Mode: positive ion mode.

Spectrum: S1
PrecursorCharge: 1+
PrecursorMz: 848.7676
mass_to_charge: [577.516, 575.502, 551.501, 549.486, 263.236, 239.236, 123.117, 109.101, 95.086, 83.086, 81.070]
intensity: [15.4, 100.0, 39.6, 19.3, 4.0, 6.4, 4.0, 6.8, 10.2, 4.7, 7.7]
assignment: [null, null, null, null, null, null, "C9H15+", "C8H13+", "C7H11+", "C6H11+", "C6H9+"]
Interpretation: triacylglycerol; TG 50:2; C53H98O6; [M+NH4]+. Sum composition; the individual chains are not resolved. RT = 23.2 min CE 25.

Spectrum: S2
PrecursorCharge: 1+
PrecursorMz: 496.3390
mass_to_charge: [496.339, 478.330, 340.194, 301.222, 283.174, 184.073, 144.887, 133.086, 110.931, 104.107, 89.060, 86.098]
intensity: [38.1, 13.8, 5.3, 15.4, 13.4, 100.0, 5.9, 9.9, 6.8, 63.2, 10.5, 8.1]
assignment: ["C24H51NO7P+ precursor", "C24H49NO6P+ loss of H2O", null, null, null, "C5H15NO4P+", null, null, null, "C5H14NO+", null, "C5H12N+"]
Interpretation: [M+H]+ of LPC 16:0, C24H50NO7P (rule-based lipid annotation). The spectrum gives chain length, not branching or attachment site. RT = 23.2 min CE 25.

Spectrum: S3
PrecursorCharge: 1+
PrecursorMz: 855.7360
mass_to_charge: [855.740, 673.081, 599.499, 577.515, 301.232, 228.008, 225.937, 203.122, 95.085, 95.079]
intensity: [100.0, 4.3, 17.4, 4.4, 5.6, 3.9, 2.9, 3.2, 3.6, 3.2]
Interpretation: Unknown. RT = 23.2 min CE 25.

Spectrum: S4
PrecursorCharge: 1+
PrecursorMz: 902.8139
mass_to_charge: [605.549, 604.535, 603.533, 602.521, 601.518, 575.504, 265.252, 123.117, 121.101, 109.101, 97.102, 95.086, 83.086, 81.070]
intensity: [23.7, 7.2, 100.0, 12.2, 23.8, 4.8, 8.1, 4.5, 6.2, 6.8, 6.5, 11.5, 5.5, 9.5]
assignment: ["C39H73O4+", null, null, null, "C39H69O4+", "C37H67O4+", null, "C9H15+", "C9H13+", "C8H13+", "C7H13+", "C7H11+", "C6H11+", "C6H9+"]
Interpretation: [M+NH4]+ of TG 54:3, C57H104O6 (rule-based lipid annotation). Sum composition; the individual chains are not resolved. RT = 23.2 min CE 25.

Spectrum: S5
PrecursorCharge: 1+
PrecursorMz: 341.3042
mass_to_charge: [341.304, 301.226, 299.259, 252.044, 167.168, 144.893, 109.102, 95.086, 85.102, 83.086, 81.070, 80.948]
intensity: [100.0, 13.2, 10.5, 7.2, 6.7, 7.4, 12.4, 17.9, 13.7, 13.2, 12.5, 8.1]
assignment: ["C21H41O3+ precursor", null, "C18H35O3+ loss of C3H6", null, null, null, "C8H13+", "C7H11+", "C6H13+", "C6H11+", "C6H9+", null]
Interpretation: The ion is C21H41O3+. Confidence 0.91. RT = 23.2 min CE 25.
Ranked candidates for C21H40O3 [M+H]+: Glycidyl stearate, CCCCCCCCCCCCCCCCCC(=O)OCC1CO1 (0.16); [(Z)-octadec-9-enyl] 2-hydroxypropanoate, CCCCCCCCC=CCCCCCCCCOC(=O)C(C)O (0.03); something else (0.81)

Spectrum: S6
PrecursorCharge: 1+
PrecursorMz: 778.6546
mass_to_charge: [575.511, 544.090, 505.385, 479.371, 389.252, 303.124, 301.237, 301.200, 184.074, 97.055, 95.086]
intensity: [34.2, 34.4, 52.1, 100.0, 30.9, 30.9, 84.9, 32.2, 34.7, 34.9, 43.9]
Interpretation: Unassigned. RT = 23.2 min CE 25.

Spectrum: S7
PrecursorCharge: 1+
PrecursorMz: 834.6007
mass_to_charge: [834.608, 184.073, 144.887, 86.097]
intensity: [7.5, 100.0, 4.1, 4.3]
assignment: ["C48H85NO8P+ precursor", "C5H15NO4P+", null, "C5H12N+"]
Interpretation: Level 3: PC 40:6 | C48H84NO8P | [M+H]+. RT = 23.2 min CE 25.

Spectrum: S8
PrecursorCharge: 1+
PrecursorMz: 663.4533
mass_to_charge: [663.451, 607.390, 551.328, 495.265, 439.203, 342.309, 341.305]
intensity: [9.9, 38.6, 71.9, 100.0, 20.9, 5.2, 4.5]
assignment: ["C42H64O4P+ precursor", "C38H56O4P+ loss of C4H8", "C34H48O4P+ loss of C8H16", "C30H40O4P+ loss of C12H24", "C26H32O4P+", null, null]
Interpretation: Neutral formula C42H63O4P ([M+H]+); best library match Tris(2,4-di-tert-butylphenyl)phosphate, SMILES CC(C)(C)c1ccc(OP(=O)(Oc2ccc(C(C)(C)C)cc2C(C)(C)C)Oc2ccc(C(C)(C)C)cc2C(C)(C)C)c(C(C)(C)C)c1. RT = 23.2 min CE 25.

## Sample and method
Mass spectrometer: Thermo Q Exactive Plus Orbitrap
Sample: run type: pooled QC; method: positive mode, reversed phase C18; material: Liver; chromatography: Reversed phase; ACQUITY UPLC CSH C18 (100 x 2.1mm,1.7um)
Dataset: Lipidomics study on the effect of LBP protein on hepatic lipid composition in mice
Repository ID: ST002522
